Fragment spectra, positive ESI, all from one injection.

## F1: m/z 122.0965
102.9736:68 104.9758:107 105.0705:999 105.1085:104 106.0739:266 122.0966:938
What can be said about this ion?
Composition C8H12N+; not identified further. Retention 0.8 min.
Peak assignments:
  105.0705 C8H9+ (NH3 lost)
  122.0966 precursor

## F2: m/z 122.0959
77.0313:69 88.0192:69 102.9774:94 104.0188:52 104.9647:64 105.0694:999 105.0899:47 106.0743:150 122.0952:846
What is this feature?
Composition C8H12N+; not identified further. Retention 0.8 min.
Peak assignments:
  105.0694 C8H9+ (NH3 lost)
  122.0952 precursor

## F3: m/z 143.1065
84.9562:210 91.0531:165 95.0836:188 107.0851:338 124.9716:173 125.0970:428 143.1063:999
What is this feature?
Ion C8H15O2+, likely [M+H]+ of C8H14O2; structure open. Retention 1.4 min.
Peak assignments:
  91.0531 C7H7+ (CH8O2 lost)
  107.0851 C8H11+ (2 H2O lost)
  125.0970 C8H13O+ (H2O lost)
  143.1063 precursor
Possible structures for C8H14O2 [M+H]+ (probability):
  0.14 6-methyl-7,9-dioxabicyclo[4.2.1]nonane, CC12CCCCC(CO1)O2
  0.05 (4-methyl-7-oxabicyclo[2.2.1]heptan-1-yl)methanol, CC12CCC(CO)(CC1)O2
  0.04 3-hydroxy-2,4,5-trimethylcyclopentan-1-one, CC1C(=O)C(C)C(O)C1C
  0.04 4-prop-1-en-2-yloxan-2-ol, C=C(C)C1CCOC(O)C1
  0.73 something else

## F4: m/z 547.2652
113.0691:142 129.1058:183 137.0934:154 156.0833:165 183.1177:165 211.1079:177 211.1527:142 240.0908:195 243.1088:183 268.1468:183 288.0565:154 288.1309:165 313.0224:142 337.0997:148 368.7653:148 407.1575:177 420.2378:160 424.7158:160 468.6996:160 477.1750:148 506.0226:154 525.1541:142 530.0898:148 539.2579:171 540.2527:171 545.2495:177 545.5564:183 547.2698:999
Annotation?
Unassigned. Retention 2.0 min.

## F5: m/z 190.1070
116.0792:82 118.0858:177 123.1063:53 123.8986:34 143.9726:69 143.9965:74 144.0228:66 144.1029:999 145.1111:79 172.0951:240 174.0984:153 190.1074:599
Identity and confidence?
Composition C8H16NO4+; not identified further. Retention 2.1 min.
Peak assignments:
  118.0858 C5H12NO2+ (C3H4O2 lost)
  144.1029 C7H14NO2+ (CH2O2 lost)
  172.0951 C8H14NO3+ (H2O lost)
  190.1074 precursor

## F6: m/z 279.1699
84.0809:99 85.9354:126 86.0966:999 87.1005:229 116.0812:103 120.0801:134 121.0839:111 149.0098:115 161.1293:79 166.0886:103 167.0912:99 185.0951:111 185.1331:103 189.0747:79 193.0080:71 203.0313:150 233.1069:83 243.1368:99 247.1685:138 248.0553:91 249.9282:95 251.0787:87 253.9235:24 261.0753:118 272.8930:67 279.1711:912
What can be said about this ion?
Ion C15H23N2O3+, likely [M+H]+ of C15H22N2O3; structure open. Retention 2.5 min.
Peak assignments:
  84.0809 C5H10N+
  86.0966 C5H12N+
  120.0801 C8H10N+
  161.1293 C7H17N2O2+
  185.0951 C13H13O+ (C2H10N2O2 lost)
  185.1331 C14H17+ (CH6N2O3 lost)
  279.1711 precursor

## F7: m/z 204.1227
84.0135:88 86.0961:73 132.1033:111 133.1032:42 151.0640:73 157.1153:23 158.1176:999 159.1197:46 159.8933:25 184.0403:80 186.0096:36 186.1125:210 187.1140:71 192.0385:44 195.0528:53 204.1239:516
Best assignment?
Composition C9H18NO4+; not identified further. Likely class: Carboxylic acids and derivatives. Retention 2.6 min.
Peak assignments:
  86.0961 C5H12N+
  132.1033 C6H14NO2+ (C3H4O2 lost)
  158.1176 C8H16NO2+ (CH2O2 lost)
  186.1125 C9H16NO3+ (H2O lost)
  204.1239 precursor

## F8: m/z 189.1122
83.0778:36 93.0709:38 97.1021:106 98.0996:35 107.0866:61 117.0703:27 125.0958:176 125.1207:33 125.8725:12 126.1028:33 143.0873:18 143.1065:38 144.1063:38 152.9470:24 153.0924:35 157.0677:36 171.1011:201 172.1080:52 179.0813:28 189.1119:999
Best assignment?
C9H16O4, [M+H]+: Azelaic acid or an isomer (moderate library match). C(CCCC(=O)O)CCCC(=O)O Shorthand FA 9:1;O2. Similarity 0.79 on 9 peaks. Retention 3.1 min.
Peak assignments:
  93.0709 C7H9+ (C2H8O4 lost)
  97.1021 C7H13+ (C2H4O4 lost)
  107.0866 C8H11+ (CH6O4 lost)
  125.0958 C8H13O+ (CH2O2 + H2O lost)
  143.1065 C8H15O2+ (CH2O2 lost)
  153.0924 C9H13O2+ (2 H2O lost)
  171.1011 C9H15O3+ (H2O lost)
  189.1119 precursor

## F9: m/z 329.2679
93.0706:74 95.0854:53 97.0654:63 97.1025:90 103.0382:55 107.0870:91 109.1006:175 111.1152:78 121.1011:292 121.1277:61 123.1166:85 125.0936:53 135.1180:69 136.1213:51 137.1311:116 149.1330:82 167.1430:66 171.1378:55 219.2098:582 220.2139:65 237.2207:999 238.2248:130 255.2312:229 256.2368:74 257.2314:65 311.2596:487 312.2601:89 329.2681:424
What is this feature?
Composition C19H37O4+; not identified further. Retention 6.8 min.
Peak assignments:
  93.0706 C7H9+
  95.0854 C7H11+
  97.0654 C6H9O+
  97.1025 C7H13+
  103.0382 C4H7O3+
  107.0870 C8H11+
  109.1006 C8H13+
  111.1152 C8H15+
  121.1011 C9H13+
  123.1166 C9H15+
  135.1180 C10H15+
  137.1311 C10H17+
  149.1330 C11H17+
  167.1430 C11H19O+
  171.1378 C10H19O2+
  219.2098 C16H27+
  237.2207 C16H29O+ (C3H8O3 lost)
  255.2312 C16H31O2+ (C3H6O2 lost)
  311.2596 C19H35O3+ (H2O lost)
  329.2681 precursor

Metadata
Organism or sample type: Homo sapiens
Mass spectrometer: maXis
Preparation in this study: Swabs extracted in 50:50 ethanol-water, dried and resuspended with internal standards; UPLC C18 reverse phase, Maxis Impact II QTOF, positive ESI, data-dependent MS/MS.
Time: Week 7
Material: skin swab, upper back
Clinical group: healthy
Method: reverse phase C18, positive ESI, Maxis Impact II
Project: Lululemon clothes study
Accession: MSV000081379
